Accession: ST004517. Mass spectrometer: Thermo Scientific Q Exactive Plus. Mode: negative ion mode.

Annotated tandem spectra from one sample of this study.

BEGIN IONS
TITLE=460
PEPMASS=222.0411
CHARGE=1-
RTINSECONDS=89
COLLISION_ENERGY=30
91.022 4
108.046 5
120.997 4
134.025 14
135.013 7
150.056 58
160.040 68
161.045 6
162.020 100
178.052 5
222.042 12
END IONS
Composition C10H8NO5-; not identified further. (p = 1.00).
Annotated peaks: 222.042: precursor; 178.052: C9H8NO3- loss of CO2; 160.040: C9H6NO2- loss of CH2O3; 150.056: C8H8NO2- loss of C2O3; 134.025: C7H4NO2- loss of C3H4O3; 108.046: C6H6NO-

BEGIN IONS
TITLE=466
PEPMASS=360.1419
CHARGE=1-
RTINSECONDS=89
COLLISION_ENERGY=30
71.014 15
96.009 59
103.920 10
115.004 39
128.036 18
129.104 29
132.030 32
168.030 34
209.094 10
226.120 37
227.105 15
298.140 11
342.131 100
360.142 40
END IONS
Ion C14H22N3O8-, likely [M-H]- of C14H23N3O8; structure open. Likely class: Polypeptides. (p = 0.98).
Chance of each structure for C14H23N3O8 [M-H]-: Leu-Asp-Asp, CC(C)CC(N)C(=O)NC(CC(=O)O)C(=O)NC(CC(=O)O)C(=O)O 0.08; Ile-Asp-Asp, CCC(C)C(N)C(=O)NC(CC(=O)O)C(=O)NC(CC(=O)O)C(=O)O 0.04; none of these 0.88
Annotated peaks: 360.142: precursor; 342.131: C14H20N3O7- loss of H2O; 298.140: C13H20N3O5- loss of CH2O3; 226.120: C10H16N3O3-; 209.094: C10H13N2O3-; 168.030: C7H6NO4-; 132.030: C4H6NO4-; 129.104: C6H13N2O-; 128.036: C5H6NO3-; 115.004: C4H3O4-; 96.009: C4H2NO2-; 71.014: C3H3O2-

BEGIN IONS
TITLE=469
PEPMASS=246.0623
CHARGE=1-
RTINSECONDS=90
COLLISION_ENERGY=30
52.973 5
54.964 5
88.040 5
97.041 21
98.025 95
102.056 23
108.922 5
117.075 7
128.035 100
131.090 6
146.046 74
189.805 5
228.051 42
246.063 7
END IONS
Composition C9H12NO7-; not identified further. (p = 1.00).
Annotated peaks: 246.063: precursor; 228.051: C9H10NO6- loss of H2O; 146.046: C5H8NO4-; 128.035: C5H6NO3-; 102.056: C4H8NO2-; 98.025: C4H4NO2-; 88.040: C3H6NO2-

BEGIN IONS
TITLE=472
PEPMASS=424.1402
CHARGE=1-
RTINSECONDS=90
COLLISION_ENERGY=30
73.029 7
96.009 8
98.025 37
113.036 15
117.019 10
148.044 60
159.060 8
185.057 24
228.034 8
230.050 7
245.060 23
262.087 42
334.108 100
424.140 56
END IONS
Ion C15H26N3O9S-, likely [M-H]- of C15H27N3O9S; structure open. Likely class: Carboxylic acids and derivatives. (p = 0.98).
Chance of each structure for C15H27N3O9S [M-H]-: CSCCC(NC(=O)C(CC(N)=O)NCC(=O)C(O)C(O)C(O)CO)C(=O)O (in silico) 0.18; none of these 0.82
Annotated peaks: 424.140: precursor; 334.108: C12H20N3O6S- loss of C3H6O3; 262.087: C9H16N3O4S-; 245.060: C9H13N2O4S-; 230.050: C9H12NO4S-; 228.034: C9H10NO4S-; 185.057: C7H9N2O4-; 159.060: C6H11N2OS-; 148.044: C5H10NO2S-; 117.019: C4H5O4-; 113.036: C4H5N2O2-; 98.025: C4H4NO2-; 96.009: C4H2NO2-; 73.029: C3H5O2-

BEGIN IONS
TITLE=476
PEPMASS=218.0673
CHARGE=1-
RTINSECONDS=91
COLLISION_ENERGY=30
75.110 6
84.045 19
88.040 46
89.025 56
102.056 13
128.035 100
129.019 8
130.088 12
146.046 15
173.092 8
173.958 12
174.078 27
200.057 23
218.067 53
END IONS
Composition C8H12NO6-; not identified further. (p = 0.98).
Annotated peaks: 218.067: precursor; 200.057: C8H10NO5- loss of H2O; 174.078: C7H12NO4- loss of CO2; 146.046: C5H8NO4- loss of C3H4O2; 130.088: C6H12NO2- loss of C2O4; 129.019: C5H5O4- loss of C3H7NO2; 128.035: C5H6NO3- loss of C3H6O3; 102.056: C4H8NO2-; 89.025: C3H5O3-; 88.040: C3H6NO2-; 84.045: C4H6NO-

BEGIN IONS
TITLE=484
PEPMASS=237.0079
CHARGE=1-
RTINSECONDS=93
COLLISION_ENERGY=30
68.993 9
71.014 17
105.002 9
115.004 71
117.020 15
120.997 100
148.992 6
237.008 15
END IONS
Composition C7H9O7S-; not identified further. (p = 1.00).
Annotated peaks: 237.008: precursor; 148.992: C4H5O4S- loss of C3H4O3; 120.997: C3H5O3S-; 117.020: C4H5O4-; 115.004: C4H3O4-; 105.002: C3H5O2S-; 71.014: C3H3O2-

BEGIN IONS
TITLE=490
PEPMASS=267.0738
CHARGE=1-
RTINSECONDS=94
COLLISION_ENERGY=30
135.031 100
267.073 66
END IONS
Composition C10H11N4O5-; not identified further. (p = 1.00).
Annotated peaks: 267.073: precursor; 135.031: C5H3N4O-

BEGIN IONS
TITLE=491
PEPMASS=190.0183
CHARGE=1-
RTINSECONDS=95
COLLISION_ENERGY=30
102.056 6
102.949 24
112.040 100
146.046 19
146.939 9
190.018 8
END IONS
Ion C6H8NO4S-, likely [M-H]- of C6H9NO4S; structure open. (p = 0.99).
Chance of each structure for C6H9NO4S [M-H]-: 2-methyl-1,3-thiazolidine-2,4-dicarboxylic acid, CC1(C(=O)O)NC(C(=O)O)CS1 0.14; 2-(2-oxopropanoylamino)-3-sulfanylpropanoic acid, CC(=O)C(=O)NC(CS)C(=O)O (in silico) 0.11; none of these 0.75
Annotated peaks: 190.018: precursor; 146.046: C5H8NO4- loss of CS; 112.040: C5H6NO2- loss of CH2O2S; 102.056: C4H8NO2- loss of C2O2S

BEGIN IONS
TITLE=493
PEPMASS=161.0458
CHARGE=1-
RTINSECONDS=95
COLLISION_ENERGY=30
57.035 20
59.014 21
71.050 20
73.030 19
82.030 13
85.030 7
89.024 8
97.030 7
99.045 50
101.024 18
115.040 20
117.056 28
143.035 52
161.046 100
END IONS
Composition C6H9O5-; not identified further. (p = 1.00).
Annotated peaks: 161.046: precursor; 143.035: C6H7O4- loss of H2O; 117.056: C5H9O3- loss of CO2; 115.040: C5H7O3- loss of CH2O2; 101.024: C4H5O3- loss of C2H4O2; 99.045: C5H7O2- loss of CH2O3; 97.030: C5H5O2- loss of CH2O2 + H2O; 89.024: C3H5O3- loss of C3H4O2; 85.030: C4H5O2- loss of C2H4O3; 73.030: C3H5O2- loss of C3H4O3; 71.050: C4H7O- loss of C2H2O4; 59.014: C2H3O2-; 57.035: C3H5O-

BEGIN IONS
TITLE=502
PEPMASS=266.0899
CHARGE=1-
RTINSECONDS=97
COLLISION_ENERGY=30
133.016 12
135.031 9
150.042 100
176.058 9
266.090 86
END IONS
Composition C10H12N5O4-; not identified further. (p = 1.00).
Annotated peaks: 266.090: precursor; 176.058: C7H6N5O- loss of C3H6O3; 150.042: C5H4N5O-; 135.031: C5H3N4O-

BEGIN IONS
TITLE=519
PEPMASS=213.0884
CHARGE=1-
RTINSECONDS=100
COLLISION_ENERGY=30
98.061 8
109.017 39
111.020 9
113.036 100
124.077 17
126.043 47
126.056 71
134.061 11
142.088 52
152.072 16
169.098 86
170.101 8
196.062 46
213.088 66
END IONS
Ion C9H13N2O4-, likely [M-H]- of C9H14N2O4; structure open. (p = 0.86).
Chance of each structure for C9H14N2O4 [M-H]-: CC(C)C(C(=O)O)N1C(=O)CC(N)C1=O (in silico) 0.11; Cairomycin A, CC(C)C1NC(=O)C(CC(=O)O)NC1=O 0.09; CC(C)C(NC(=O)C=CC(N)=O)C(=O)O (in silico) 0.04; none of these 0.76
Annotated peaks: 213.088: precursor; 196.062: C9H10NO4- loss of NH3; 169.098: C8H13N2O2- loss of CO2; 152.072: C8H10NO2- loss of CH3NO2; 142.088: C7H12NO2- loss of C2HNO2; 134.061: C8H8NO- loss of CH5NO3; 126.056: C6H8NO2- loss of C3H5NO2; 126.043: C5H6N2O2-•; 124.077: C7H10NO- loss of C2H3NO3; 113.036: C4H5N2O2-; 109.017: C5H3NO2-•; 98.061: C5H8NO-

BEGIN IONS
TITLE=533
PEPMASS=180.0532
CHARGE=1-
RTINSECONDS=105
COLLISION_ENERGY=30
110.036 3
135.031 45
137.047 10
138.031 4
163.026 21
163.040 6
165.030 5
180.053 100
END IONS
Ion C6H6N5O2-, likely [M-H]- of C6H7N5O2; structure open. Likely class: Imidazopyrimidines. (p = 0.99).
Chance of each structure for C6H7N5O2 [M-H]-: 2-imino-7-methyl-3H-purine-6,8-diol, Cn1c(=O)[nH]c2[nH]c(N)nc(=O)c21 0.22; 2-amino-9-methyl-1,7-dihydropurine-6,8-dione, Cn1c(=O)[nH]c2c(=O)[nH]c(N)nc21 0.19; 2-amino-3-methyl-7,9-dihydropurine-6,8-dione, Cn1c(N)nc(=O)c2[nH]c(=O)[nH]c21 0.08; Cn1c(=O)[nH]c2c(N)[nH]c(=O)nc21 0.08; 2-amino-4a,5,7,8-tetrahydropteridine-4,6-dione, NC1=NC(=O)C2NC(=O)CNC2=N1 0.04; none of these 0.39
Annotated peaks: 180.053: precursor; 138.031: C5H4N3O2- loss of CH2N2; 137.047: C5H5N4O- loss of HNCO; 135.031: C5H3N4O- loss of CH3NO; 110.036: C4H4N3O- loss of C2H2N2O

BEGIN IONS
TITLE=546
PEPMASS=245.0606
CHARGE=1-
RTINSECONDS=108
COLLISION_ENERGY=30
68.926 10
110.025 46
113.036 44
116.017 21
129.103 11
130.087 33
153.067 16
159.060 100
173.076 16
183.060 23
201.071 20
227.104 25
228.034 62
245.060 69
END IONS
Composition C9H13N2O4S-; not identified further. (p = 0.91).
Annotated peaks: 245.060: precursor; 228.034: C9H10NO4S- loss of NH3; 183.060: C8H11N2OS- loss of CH2O3; 173.076: C7H13N2OS- loss of C2O3; 159.060: C6H11N2OS- loss of C3H2O3; 153.067: C7H9N2O2- loss of C2H4O2S; 130.087: C6H12NO2-; 129.103: C6H13N2O-; 116.017: C4H6NOS-; 113.036: C4H5N2O2-; 110.025: C5H4NO2-

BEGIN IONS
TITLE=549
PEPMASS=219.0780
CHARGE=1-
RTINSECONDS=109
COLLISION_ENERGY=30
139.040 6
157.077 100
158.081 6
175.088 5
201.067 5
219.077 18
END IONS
Ion C11H11N2O3-, likely [M-H]- of C11H12N2O3; structure open. (p = 0.98).
Chance of each structure for C11H12N2O3 [M-H]-: O=C(O)C1CC2(O)c3ccccc3NC2N1 0.30; Oxindolylalanine, NC(CC1C(=O)Nc2ccccc21)C(=O)O 0.20; O=C(O)C1CC2c3ccccc3NOC2N1 0.06; none of these 0.44
Annotated peaks: 219.077: precursor; 201.067: C11H9N2O2- loss of H2O; 175.088: C10H11N2O- loss of CO2; 157.077: C10H9N2- loss of CH2O3; 139.040: C7H7O3- loss of C4H4N2

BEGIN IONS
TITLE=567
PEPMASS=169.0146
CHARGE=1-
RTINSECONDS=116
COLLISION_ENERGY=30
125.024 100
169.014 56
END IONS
Ion C7H5O5-, likely [M-H]- of C7H6O5; structure open. (p = 0.95).
Chance of each structure for C7H6O5 [M-H]-: Phloroglucinol carboxylic acid, O=C(O)c1c(O)cc(O)cc1O 0.41; Gallic acid, O=C(O)c1cc(O)c(O)c(O)c1 0.12; none of these 0.47
Annotated peaks: 169.014: precursor; 125.024: C6H5O3- loss of CO2

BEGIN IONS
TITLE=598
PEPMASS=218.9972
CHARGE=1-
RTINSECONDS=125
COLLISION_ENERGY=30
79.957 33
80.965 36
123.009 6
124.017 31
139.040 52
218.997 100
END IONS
Ion C7H7O6S-, likely [M-H]- of C7H8O6S; structure open. (p = 0.97).
Chance of each structure for C7H8O6S [M-H]-: COc1cc(OS(=O)(=O)O)ccc1O (in silico) 0.13; (4-hydroxy-2-methoxyphenyl) hydrogen sulfate, COc1cc(O)ccc1OS(=O)(=O)O 0.09; 2-methylpyrogallol sulfate, COc1c(O)cccc1OS(=O)(=O)O 0.06; none of these 0.72
Annotated peaks: 218.997: precursor; 139.040: C7H7O3- loss of SO3; 124.017: C6H4O3-•; 80.965: HO3S-

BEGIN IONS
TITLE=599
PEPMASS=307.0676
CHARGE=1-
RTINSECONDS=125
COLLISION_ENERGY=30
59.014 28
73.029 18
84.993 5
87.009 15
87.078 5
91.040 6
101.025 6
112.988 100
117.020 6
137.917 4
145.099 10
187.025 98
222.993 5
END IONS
Composition C11H15O10-; not identified further. (p = 0.95).
Annotated peaks: 187.025: C7H7O6-; 117.020: C4H5O4-; 112.988: C4HO4-; 101.025: C4H5O3-; 91.040: C3H7O3-; 87.009: C3H3O3-; 84.993: C3HO3-; 73.029: C3H5O2-; 59.014: C2H3O2-

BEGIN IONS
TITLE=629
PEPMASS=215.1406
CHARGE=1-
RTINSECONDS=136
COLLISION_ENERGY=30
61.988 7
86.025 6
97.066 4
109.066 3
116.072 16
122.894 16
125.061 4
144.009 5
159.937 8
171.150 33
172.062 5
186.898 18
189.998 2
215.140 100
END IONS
Composition C10H19N2O3-; not identified further. Likely class: Carboxylic acids and derivatives. (p = 0.96).
Annotated peaks: 215.140: precursor; 171.150: C9H19N2O- loss of CO2; 125.061: C7H9O2- loss of C3H10N2O; 116.072: C5H10NO2- loss of C5H9NO; 109.066: C7H9O-; 97.066: C6H9O-; 86.025: C3H4NO2-

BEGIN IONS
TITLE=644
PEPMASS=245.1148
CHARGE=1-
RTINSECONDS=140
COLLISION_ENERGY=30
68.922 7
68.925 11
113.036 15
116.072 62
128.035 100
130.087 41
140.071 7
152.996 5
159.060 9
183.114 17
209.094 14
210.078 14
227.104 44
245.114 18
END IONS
Composition C10H17N2O5-; not identified further. (p = 1.00).
Annotated peaks: 245.114: precursor; 227.104: C10H15N2O4- loss of H2O; 210.078: C10H12NO4- loss of H2O + NH3; 209.094: C10H13N2O3- loss of 2 H2O; 183.114: C9H15N2O2- loss of CH2O3; 140.071: C7H10NO2-; 130.087: C6H12NO2-; 128.035: C5H6NO3-; 116.072: C5H10NO2-; 113.036: C4H5N2O2-

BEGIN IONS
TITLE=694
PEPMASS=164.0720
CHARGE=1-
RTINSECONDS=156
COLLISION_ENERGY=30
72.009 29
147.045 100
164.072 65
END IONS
Phenylalanine, NC(Cc1ccccc1)C(=O)O or a close isomer (C9H11NO2, [M-H]-). (p = 0.96).
Chance of each structure for C9H11NO2 [M-H]-: Phenylalanine, NC(Cc1ccccc1)C(=O)O 0.48; none of these 0.52
Annotated peaks: 164.072: precursor; 147.045: C9H7O2- loss of NH3; 72.009: C2H2NO2- loss of C7H8

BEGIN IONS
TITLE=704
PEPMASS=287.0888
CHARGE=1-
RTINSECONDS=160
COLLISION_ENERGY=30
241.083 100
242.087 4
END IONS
Composition C11H15N2O7-; not identified further. (p = 1.00).
Annotated peaks: 241.083: C10H13N2O5- loss of CH2O2

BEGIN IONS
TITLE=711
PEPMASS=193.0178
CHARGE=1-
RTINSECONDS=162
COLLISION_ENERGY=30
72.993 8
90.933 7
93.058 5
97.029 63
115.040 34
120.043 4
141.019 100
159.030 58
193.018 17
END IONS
Ion C6H9O5S-, likely [M-H]- of C6H10O5S; structure open. (p = 1.00).
Annotated peaks: 193.018: precursor; 159.030: C6H7O5- loss of H2S; 141.019: C6H5O4- loss of H4OS; 115.040: C5H7O3- loss of CH2O2S; 97.029: C5H5O2- loss of CH4O3S; 72.993: C2HO3-

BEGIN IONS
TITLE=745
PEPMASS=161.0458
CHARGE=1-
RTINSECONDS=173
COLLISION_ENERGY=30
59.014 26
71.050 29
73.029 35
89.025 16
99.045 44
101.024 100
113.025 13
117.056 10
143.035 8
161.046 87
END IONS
Composition C6H9O5-; not identified further. (p = 1.00).
Annotated peaks: 161.046: precursor; 143.035: C6H7O4- loss of H2O; 117.056: C5H9O3- loss of CO2; 113.025: C5H5O3- loss of CH4O2; 101.024: C4H5O3- loss of C2H4O2; 99.045: C5H7O2- loss of CH2O3; 89.025: C3H5O3- loss of C3H4O2; 73.029: C3H5O2- loss of C3H4O3; 71.050: C4H7O- loss of C2H2O4; 59.014: C2H3O2-

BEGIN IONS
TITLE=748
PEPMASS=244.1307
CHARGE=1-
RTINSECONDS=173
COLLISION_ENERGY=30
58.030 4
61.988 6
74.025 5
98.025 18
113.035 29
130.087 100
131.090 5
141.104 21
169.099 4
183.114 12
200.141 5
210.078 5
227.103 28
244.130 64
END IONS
Composition C10H18N3O4-; not identified further. Likely class: Carboxylic acids and derivatives. (p = 1.00).
Annotated peaks: 244.130: precursor; 227.103: C10H15N2O4- loss of NH3; 183.114: C9H15N2O2- loss of CH3NO2; 169.099: C8H13N2O2- loss of C2H5NO2; 141.104: C7H13N2O-; 130.087: C6H12NO2-; 113.035: C4H5N2O2-; 98.025: C4H4NO2-; 74.025: C2H4NO2-; 58.030: C2H4NO-

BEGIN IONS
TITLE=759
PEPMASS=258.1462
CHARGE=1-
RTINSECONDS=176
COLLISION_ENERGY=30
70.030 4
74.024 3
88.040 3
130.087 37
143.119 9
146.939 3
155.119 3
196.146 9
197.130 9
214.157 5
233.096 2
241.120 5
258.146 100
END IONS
Ion C11H20N3O4-, likely [M-H]- of C11H21N3O4; structure open. (p = 0.99).
Annotated peaks: 258.146: precursor; 241.120: C11H17N2O4- loss of NH3; 197.130: C10H17N2O2- loss of CH3NO2; 196.146: C10H18N3O- loss of CH2O3; 155.119: C8H15N2O-; 143.119: C7H15N2O-; 130.087: C6H12NO2-; 88.040: C3H6NO2-; 74.024: C2H4NO2-; 70.030: C3H4NO-

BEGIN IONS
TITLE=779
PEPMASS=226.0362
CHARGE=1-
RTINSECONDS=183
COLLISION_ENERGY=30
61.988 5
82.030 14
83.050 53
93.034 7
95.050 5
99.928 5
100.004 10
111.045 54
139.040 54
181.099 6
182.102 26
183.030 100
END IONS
Ion C9H8NO6-, likely [M-H]- of C9H9NO6; structure open. (p = 0.90).
Annotated peaks: 183.030: C8H7O5- loss of HNCO; 139.040: C7H7O3- loss of C2HNO3; 111.045: C6H7O2-; 100.004: C3H2NO3-; 95.050: C6H7O-; 93.034: C6H5O-; 82.030: C4H4NO-

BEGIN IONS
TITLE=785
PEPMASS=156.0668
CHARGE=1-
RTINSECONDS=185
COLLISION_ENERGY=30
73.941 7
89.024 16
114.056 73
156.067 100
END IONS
Ion C7H10NO3-, likely [M-H]- of C7H11NO3; structure open. (p = 0.98).
Chance of each structure for C7H11NO3 [M-H]-: N-acetylproline, CC(=O)N1CCCC1C(=O)O 0.48; none of these 0.52
Annotated peaks: 156.067: precursor; 114.056: C5H8NO2- loss of C2H2O; 89.024: C3H5O3- loss of C4H5N

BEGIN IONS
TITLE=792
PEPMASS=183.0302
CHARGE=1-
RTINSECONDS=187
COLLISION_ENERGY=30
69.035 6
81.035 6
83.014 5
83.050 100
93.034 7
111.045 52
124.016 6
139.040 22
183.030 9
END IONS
Composition C8H7O5-; not identified further. (p = 1.00).
Annotated peaks: 183.030: precursor; 139.040: C7H7O3- loss of CO2; 111.045: C6H7O2- loss of C2O3; 93.034: C6H5O- loss of C2H2O4; 83.050: C5H7O- loss of C3O4; 83.014: C4H3O2-; 81.035: C5H5O-; 69.035: C4H5O-

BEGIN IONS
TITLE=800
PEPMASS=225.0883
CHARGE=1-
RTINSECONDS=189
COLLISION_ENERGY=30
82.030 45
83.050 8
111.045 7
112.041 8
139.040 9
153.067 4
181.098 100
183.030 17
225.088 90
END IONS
Ion C10H13N2O4-, likely [M-H]- of C10H14N2O4; structure open. (p = 0.97).
Chance of each structure for C10H14N2O4 [M-H]-: Cyclo(Pro-Glu), O=C(O)CCC1NC(=O)C2CCCN2C1=O 0.48; O=C(O)C1CCC(=O)N1C(=O)C1CCCN1 0.09; PyroGlu-Pro, O=C1CCC(C(=O)N2CCCC2C(=O)O)N1 0.07; 3-(1-cyclobutyl-2,5-dioxoimidazolidin-4-yl)propanoic acid, O=C(O)CCC1NC(=O)N(C2CCC2)C1=O 0.04; none of these 0.32
Annotated peaks: 225.088: precursor; 181.098: C9H13N2O2- loss of CO2; 153.067: C7H9N2O2- loss of C3H4O2; 139.040: C7H7O3- loss of C3H6N2O; 112.041: C5H6NO2-; 111.045: C6H7O2-; 83.050: C5H7O-; 82.030: C4H4NO-

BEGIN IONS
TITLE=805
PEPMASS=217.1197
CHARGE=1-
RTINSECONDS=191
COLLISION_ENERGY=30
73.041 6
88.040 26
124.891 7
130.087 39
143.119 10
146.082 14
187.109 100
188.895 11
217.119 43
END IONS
Ion C9H17N2O4-, likely [M-H]- of C9H18N2O4; structure open. (p = 0.99).
Chance of each structure for C9H18N2O4 [M-H]-: Serylleucine, CC(C)CC(NC(=O)C(N)CO)C(=O)O 0.19; Ser-Ile, CCC(C)C(NC(=O)C(N)CO)C(=O)O 0.11; CCC(C)C(N)C(=O)OC(=O)C(N)CO 0.04; none of these 0.66
Annotated peaks: 217.119: precursor; 187.109: C8H15N2O3- loss of CH2O; 146.082: C6H12NO3- loss of C3H5NO; 143.119: C7H15N2O- loss of C2H2O3; 130.087: C6H12NO2- loss of C3H5NO2; 88.040: C3H6NO2-; 73.041: C2H5N2O-

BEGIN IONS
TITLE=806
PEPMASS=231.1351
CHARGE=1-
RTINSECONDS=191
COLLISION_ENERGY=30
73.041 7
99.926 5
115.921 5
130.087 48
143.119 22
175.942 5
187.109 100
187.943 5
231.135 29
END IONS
Ion C10H19N2O4-, likely [M-H]- of C10H20N2O4; structure open. Likely class: Carboxylic acids and derivatives. (p = 0.99).
Chance of each structure for C10H20N2O4 [M-H]-: Threonylleucine, CC(C)CC(NC(=O)C(N)C(C)O)C(=O)O 0.30; Thr-Ile, CCC(C)C(NC(=O)C(N)C(C)O)C(=O)O 0.20; none of these 0.50
Annotated peaks: 231.135: precursor; 187.109: C8H15N2O3- loss of C2H4O; 143.119: C7H15N2O- loss of C3H4O3; 130.087: C6H12NO2-; 73.041: C2H5N2O-

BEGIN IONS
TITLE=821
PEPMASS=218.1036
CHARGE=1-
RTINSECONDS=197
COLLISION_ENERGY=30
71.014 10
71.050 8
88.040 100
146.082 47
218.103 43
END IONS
C9H17NO5, seen as [M-H]-. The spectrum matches pantothenic acid, N(CCC(=O)O)C(=O)C(O)C(C)(C)CO (MSI level 2).
Annotated peaks: 218.103: precursor; 146.082: C6H12NO3- (piece *NC(=O)C(O)C(C)(C)CO); 88.040: C3H6NO2-; 71.050: C4H7O- (piece *C(C)(C)CO); 71.014: C3H3O2-

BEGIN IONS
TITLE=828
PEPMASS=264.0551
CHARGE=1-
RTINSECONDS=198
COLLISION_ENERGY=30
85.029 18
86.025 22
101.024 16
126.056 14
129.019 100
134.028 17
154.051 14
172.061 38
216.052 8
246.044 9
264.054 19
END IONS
Ion C9H14NO6S-, likely [M-H]- of C9H15NO6S; structure open. (p = 0.99).
Annotated peaks: 264.054: precursor; 246.044: C9H12NO5S- loss of H2O; 216.052: C8H10NO6- loss of CH4S; 172.061: C7H10NO4- loss of C2H4O2S; 154.051: C7H8NO3-; 134.028: C4H8NO2S-; 129.019: C5H5O4-; 126.056: C6H8NO2-; 101.024: C4H5O3-; 86.025: C3H4NO2-; 85.029: C4H5O2-
